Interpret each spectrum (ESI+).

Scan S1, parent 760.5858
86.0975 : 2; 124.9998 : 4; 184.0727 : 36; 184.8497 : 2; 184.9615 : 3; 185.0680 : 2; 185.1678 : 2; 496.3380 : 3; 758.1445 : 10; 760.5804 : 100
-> Fragments are those of a phosphatidylcholine. Mass fits PC 34:1, C42H82NO8P, as [M+H]+. Only the total of carbons and double bonds is known. Retention 6.7 min.
Peaks:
- 86.0975 C5H12N+
- 124.9998 C2H6O4P+
- 184.0727 C5H15NO4P+
- 496.3380 C24H51NO7P+
- 760.5804 C42H83NO8P+ (precursor)

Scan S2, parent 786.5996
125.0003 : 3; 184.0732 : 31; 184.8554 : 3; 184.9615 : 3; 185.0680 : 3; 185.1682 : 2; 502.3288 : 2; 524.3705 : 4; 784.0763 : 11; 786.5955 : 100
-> [M+H]+ of PC 36:2, C44H84NO8P (rule-based lipid annotation). Retention 6.9 min.
Peaks:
- 125.0003 C2H6O4P+
- 184.0732 C5H15NO4P+
- 502.3288 C26H49NO6P+
- 524.3705 C26H55NO7P+
- 786.5955 C44H85NO8P+ (precursor)

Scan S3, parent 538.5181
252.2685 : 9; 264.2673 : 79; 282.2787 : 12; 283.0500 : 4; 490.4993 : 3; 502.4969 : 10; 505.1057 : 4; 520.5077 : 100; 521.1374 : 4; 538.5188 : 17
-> [M+H]+ of Cer 18:1;O2/16:0, C34H67NO3 (rule-based lipid annotation). Double-bond positions are not determined. Retention 6.9 min.
Peaks:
- 252.2685 C17H34N+
- 282.2787 C18H36NO+
- 502.4969 C34H64NO+ loss of 2 H2O
- 520.5077 C34H66NO2+ loss of H2O
- 538.5188 C34H68NO3+ (precursor)

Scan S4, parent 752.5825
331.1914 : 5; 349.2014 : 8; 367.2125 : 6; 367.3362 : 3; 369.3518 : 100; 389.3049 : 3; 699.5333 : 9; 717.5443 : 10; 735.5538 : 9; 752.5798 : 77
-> C47H78NO6+; most likely C47H74O6 as [M+NH4]+. No structure assigned. Retention 7.1 min.
Peaks:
- 331.1914 C20H27O4+
- 349.2014 C20H29O5+
- 367.2125 C20H31O6+
- 369.3518 C27H45+
- 699.5333 C47H71O4+ loss of 2 H2O + NH3
- 717.5443 C47H73O5+ loss of H2O + NH3
- 735.5538 C47H75O6+ loss of NH3
- 752.5798 C47H78NO6+ (precursor)

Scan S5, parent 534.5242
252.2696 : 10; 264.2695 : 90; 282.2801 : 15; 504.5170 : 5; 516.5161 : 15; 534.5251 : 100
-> Ion formula C35H68NO2+; adduct and structure open. Class: Sphingolipids. Retention 7.1 min.
Peaks:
- 252.2696 C17H34N+
- 264.2695 C18H34N+
- 282.2801 C18H36NO+
- 504.5170 C34H66NO+ loss of CH2O
- 516.5161 C35H66NO+ loss of H2O
- 534.5251 C35H68NO2+ (precursor)

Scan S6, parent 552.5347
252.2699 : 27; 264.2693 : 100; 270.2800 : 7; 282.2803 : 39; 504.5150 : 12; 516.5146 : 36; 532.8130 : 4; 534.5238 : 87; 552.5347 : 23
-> ceramide; Cer 18:1;O2/17:0; C35H69NO3; [M+H]+. Double-bond positions are not determined. Retention 7.1 min.
Peaks:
- 252.2699 C17H34N+
- 264.2693 C18H34N+
- 270.2800 C17H36NO+
- 282.2803 C18H36NO+
- 504.5150 C34H66NO+ loss of CH4O2
- 516.5146 C35H66NO+ loss of 2 H2O
- 534.5238 C35H68NO2+ loss of H2O
- 552.5347 C35H70NO3+ (precursor)

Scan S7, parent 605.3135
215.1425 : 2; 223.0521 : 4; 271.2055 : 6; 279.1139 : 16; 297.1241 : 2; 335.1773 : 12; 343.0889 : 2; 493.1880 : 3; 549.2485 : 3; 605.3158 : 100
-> [M+H]+ of C33H50O6P2. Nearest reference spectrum Bis (2,4-di-tert-butylphenyl) pentaerythritol diphosphite, CC(C)(C)c1ccc(OP2OCC3(CO2)COP(Oc2ccc(C(C)(C)C)cc2C(C)(C)C)OC3)c(C(C)(C)C)c1; the fit is partial, so an isomer is as likely. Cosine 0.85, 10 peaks. Retention 7.5 min.
Peaks:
- 215.1425 C15H19O+
- 223.0521 C11H12O3P+
- 271.2055 C19H27O+
- 605.3158 C33H51O6P2+ (precursor)

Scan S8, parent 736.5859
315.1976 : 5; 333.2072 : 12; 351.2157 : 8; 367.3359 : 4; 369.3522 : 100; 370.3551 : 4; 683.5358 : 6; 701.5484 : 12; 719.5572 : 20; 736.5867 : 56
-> C47H78NO5+; most likely C47H74O5 as [M+NH4]+. No structure assigned. Retention 7.5 min.
Peaks:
- 315.1976 C20H27O3+
- 333.2072 C20H29O4+
- 351.2157 C20H31O5+
- 369.3522 C27H45+
- 701.5484 C47H73O4+ loss of H2O + NH3
- 736.5867 C47H78NO5+ (precursor)

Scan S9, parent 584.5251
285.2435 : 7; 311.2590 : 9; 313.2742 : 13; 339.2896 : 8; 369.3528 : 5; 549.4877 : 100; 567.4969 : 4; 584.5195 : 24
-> C35H70NO5+; most likely C35H66O5 as [M+NH4]+. No structure assigned. Retention 7.5 min.
Peaks:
- 285.2435 C17H33O3+
- 311.2590 C19H35O3+
- 313.2742 C19H37O3+
- 339.2896 C21H39O3+
- 549.4877 C35H65O4+ loss of H2O + NH3
- 567.4969 C35H67O5+ loss of NH3
- 584.5195 C35H70NO5+ (precursor)

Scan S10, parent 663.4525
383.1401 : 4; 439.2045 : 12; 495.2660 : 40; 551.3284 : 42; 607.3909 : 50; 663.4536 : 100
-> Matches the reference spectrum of Tris(2,4-di-tert-butylphenyl)phosphate. Formula C42H63O4P, ion [M+H]+, structure CC(C)(C)c1ccc(OP(=O)(Oc2ccc(C(C)(C)C)cc2C(C)(C)C)Oc2ccc(C(C)(C)C)cc2C(C)(C)C)c(C(C)(C)C)c1. Stereochemistry is not determined. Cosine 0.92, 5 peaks. Retention 7.7 min.
Peaks:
- 383.1401 C22H24O4P+
- 439.2045 C26H32O4P+
- 495.2660 C30H40O4P+
- 551.3284 C34H48O4P+
- 607.3909 C38H56O4P+ loss of C4H8
- 663.4536 C42H64O4P+ (precursor)

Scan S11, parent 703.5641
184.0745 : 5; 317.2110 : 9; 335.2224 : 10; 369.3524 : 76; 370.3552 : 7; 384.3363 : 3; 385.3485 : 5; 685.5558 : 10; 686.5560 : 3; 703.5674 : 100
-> Ion formula C47H75O4+; adduct and structure open. Class: Steroids and steroid derivatives. Retention 7.7 min.
Peaks:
- 317.2110 C20H29O3+
- 335.2224 C20H31O4+
- 369.3524 C27H45+
- 385.3485 C27H45O+
- 685.5558 C47H73O3+ loss of H2O
- 703.5674 C47H75O4+ (precursor)

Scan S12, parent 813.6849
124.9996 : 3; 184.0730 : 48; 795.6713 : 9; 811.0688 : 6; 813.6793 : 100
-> [M+H]+ of SM 42:2;O2, C47H93N2O6P (rule-based lipid annotation). Only the total of carbons and double bonds is known. Retention 7.7 min.
Peaks:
- 184.0730 C5H15NO4P+
- 795.6713 C47H92N2O5P+ loss of H2O
- 813.6793 C47H94N2O6P+ (precursor)

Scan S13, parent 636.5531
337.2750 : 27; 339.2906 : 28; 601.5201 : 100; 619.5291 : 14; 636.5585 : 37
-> Level 3: DG 18:1_18:2 | C39H70O5 | [M+NH4]+. Retention 7.7 min.
Peaks:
- 337.2750 C21H37O3+
- 339.2906 C21H39O3+
- 601.5201 C39H69O4+ loss of H2O + NH3
- 619.5291 C39H71O5+ loss of NH3
- 636.5585 C39H74NO5+ (precursor)

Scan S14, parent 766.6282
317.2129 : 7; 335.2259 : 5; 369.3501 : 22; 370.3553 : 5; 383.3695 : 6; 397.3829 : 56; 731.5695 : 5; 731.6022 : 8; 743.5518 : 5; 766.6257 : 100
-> No annotation. Retention 7.8 min.

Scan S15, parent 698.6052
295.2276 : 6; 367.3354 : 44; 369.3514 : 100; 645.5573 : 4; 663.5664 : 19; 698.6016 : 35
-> C45H80NO4+; most likely C45H76O4 as [M+NH4]+. No structure assigned. Retention 7.9 min.
Peaks:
- 295.2276 C18H31O3+
- 367.3354 C27H43+
- 369.3514 C27H45+
- 698.6016 C45H80NO4+ (precursor)

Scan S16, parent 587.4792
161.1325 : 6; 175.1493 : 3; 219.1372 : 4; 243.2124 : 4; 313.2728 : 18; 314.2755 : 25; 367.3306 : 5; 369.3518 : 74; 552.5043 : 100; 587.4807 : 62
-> No confident match or formula. Retention 8.0 min.

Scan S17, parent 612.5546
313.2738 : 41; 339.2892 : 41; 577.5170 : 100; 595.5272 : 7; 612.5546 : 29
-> [M+NH4]+ of DG 16:0_18:1, C37H70O5 (rule-based lipid annotation). Chain lengths come from the fragments; sn-positions and double-bond positions are open. Retention 8.0 min.
Peaks:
- 313.2738 C19H37O3+
- 339.2892 C21H39O3+
- 577.5170 C37H69O4+ loss of H2O + NH3
- 595.5272 C37H71O5+ loss of NH3
- 612.5546 C37H74NO5+ (precursor)

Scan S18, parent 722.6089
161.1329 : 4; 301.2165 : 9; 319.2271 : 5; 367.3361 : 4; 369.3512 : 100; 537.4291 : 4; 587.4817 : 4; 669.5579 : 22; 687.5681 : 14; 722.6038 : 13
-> Lipid CE 20:4;O2 (C47H76O4, [M+NH4]+); chains and positions are not fixed. Retention 8.0 min.
Peaks:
- 301.2165 C20H29O2+
- 319.2271 C20H31O3+
- 369.3512 C27H45+
- 669.5579 C47H73O2+ loss of 2 H2O + NH3
- 687.5681 C47H75O3+ loss of H2O + NH3
- 722.6038 C47H80NO4+ (precursor)

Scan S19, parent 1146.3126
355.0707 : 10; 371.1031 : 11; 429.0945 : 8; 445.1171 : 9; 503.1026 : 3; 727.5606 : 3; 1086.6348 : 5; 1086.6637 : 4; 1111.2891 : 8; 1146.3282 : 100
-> Not annotated. Retention 8.1 min.

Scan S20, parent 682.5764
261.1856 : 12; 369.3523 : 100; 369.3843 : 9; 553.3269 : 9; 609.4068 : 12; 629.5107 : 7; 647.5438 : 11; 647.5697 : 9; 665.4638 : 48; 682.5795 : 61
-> No annotation. Retention 8.1 min.

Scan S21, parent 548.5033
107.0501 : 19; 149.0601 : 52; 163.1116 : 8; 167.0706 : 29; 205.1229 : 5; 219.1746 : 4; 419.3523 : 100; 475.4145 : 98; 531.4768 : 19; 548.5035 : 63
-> Ion formula C35H66NO3+; adduct and structure open. Retention 8.2 min.
Peaks:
- 107.0501 C7H7O+
- 149.0601 C9H9O2+
- 163.1116 C11H15O+
- 167.0706 C9H11O3+
- 205.1229 C13H17O2+
- 219.1746 C15H23O+
- 419.3523 C27H47O3+
- 475.4145 C31H55O3+ loss of C4H11N
- 531.4768 C35H63O3+ loss of NH3
- 548.5035 C35H66NO3+ (precursor)

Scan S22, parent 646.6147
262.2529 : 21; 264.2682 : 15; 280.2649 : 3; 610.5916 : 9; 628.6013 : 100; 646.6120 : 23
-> C42H80NO3+; most likely C42H79NO3 as [M+H]+. No structure assigned. Class: Sphingolipids. Retention 8.2 min.
Peaks:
- 262.2529 C18H32N+
- 264.2682 C18H34N+
- 610.5916 C42H76NO+ loss of 2 H2O
- 628.6013 C42H78NO2+ loss of H2O
- 646.6120 C42H80NO3+ (precursor)

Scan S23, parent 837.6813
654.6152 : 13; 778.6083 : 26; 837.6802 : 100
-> Lipid SM 42:1;O2 (C47H95N2O6P, [M+Na]+); chains and positions are not fixed. Retention 8.3 min.
Peaks:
- 778.6083 C44H86NNaO6P+ loss of C3H9N
- 837.6802 C47H95N2NaO6P+ (precursor)

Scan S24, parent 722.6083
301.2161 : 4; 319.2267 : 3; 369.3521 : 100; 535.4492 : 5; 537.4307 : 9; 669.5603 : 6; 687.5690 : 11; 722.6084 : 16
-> Lipid CE 20:4;O2 (C47H76O4, [M+NH4]+); chains and positions are not fixed. Retention 8.4 min.
Peaks:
- 301.2161 C20H29O2+
- 369.3521 C27H45+
- 535.4492 C37H59O2+
- 537.4307 C36H57O3+
- 669.5603 C47H73O2+ loss of 2 H2O + NH3
- 687.5690 C47H75O3+ loss of H2O + NH3
- 722.6084 C47H80NO4+ (precursor)

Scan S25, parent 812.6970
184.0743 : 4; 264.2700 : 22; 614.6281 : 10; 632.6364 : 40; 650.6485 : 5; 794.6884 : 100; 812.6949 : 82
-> C48H94NO8+; most likely C48H93NO8 as [M+H]+. No structure assigned. Retention 8.4 min.
Peaks:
- 264.2700 C18H34N+
- 614.6281 C42H80NO+
- 632.6364 C42H82NO2+
- 650.6485 C42H84NO3+
- 794.6884 C48H92NO7+ loss of H2O
- 812.6949 C48H94NO8+ (precursor)

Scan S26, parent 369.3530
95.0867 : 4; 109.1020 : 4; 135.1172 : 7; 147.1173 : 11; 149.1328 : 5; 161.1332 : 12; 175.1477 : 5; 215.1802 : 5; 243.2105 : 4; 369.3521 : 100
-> Ion formula C27H45+; adduct and structure open. Retention 8.5 min.
Peaks:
- 95.0867 C7H11+
- 109.1020 C8H13+
- 135.1172 C10H15+
- 147.1173 C11H15+
- 149.1328 C11H17+
- 161.1332 C12H17+
- 175.1477 C13H19+
- 215.1802 C16H23+
- 243.2105 C18H27+
- 369.3521 C27H45+ (precursor)

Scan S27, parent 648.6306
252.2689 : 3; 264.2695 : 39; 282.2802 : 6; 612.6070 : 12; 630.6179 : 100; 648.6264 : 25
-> Lipid: Cer 18:1;O2/24:1 (C42H81NO3, [M+H]+). Retention 8.5 min.
Peaks:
- 264.2695 C18H34N+
- 282.2802 C18H36NO+
- 612.6070 C42H78NO+ loss of 2 H2O
- 630.6179 C42H80NO2+ loss of H2O
- 648.6264 C42H82NO3+ (precursor)

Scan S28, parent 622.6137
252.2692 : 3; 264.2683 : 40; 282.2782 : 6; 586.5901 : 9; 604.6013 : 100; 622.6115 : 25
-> Level 3: Cer 18:1;O2/22:0 | C40H79NO3 | [M+H]+. Double-bond positions are not determined. Retention 8.5 min.
Peaks:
- 264.2683 C18H34N+
- 282.2782 C18H36NO+
- 586.5901 C40H76NO+ loss of 2 H2O
- 604.6013 C40H78NO2+ loss of H2O
- 622.6115 C40H80NO3+ (precursor)

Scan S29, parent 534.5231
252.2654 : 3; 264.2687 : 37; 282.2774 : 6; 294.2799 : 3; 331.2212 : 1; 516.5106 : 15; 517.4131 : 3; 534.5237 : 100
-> Level 3: Cer 18:1;O2/17:0 | C35H69NO3 | [M+H-H2O]+. Double-bond positions are not determined. Retention 8.6 min.
Peaks:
- 264.2687 C18H34N+
- 294.2799 C19H36NO+
- 534.5237 C35H68NO2+ (precursor)

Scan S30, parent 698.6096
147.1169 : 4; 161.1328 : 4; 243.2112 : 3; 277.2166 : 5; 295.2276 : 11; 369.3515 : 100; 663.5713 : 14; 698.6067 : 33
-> C45H80NO4+; most likely C45H76O4 as [M+NH4]+. No structure assigned. Class: Steroids and steroid derivatives. Retention 8.6 min.
Peaks:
- 161.1328 C12H17+
- 277.2166 C18H29O2+
- 295.2276 C18H31O3+
- 369.3515 C27H45+
- 663.5713 C45H75O3+ loss of H2O + NH3
- 698.6067 C45H80NO4+ (precursor)

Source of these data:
Species: Rattus norvegicus
Study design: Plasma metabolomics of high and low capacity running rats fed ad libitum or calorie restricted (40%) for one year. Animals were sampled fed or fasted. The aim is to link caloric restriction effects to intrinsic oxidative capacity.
Material: plasma
Treatment: caloric restriction 40%
Feeding state: Fast
Time: 52 weeks of diet
Method: reversed phase LC-QTOF
Genotype: high capacity runner
Data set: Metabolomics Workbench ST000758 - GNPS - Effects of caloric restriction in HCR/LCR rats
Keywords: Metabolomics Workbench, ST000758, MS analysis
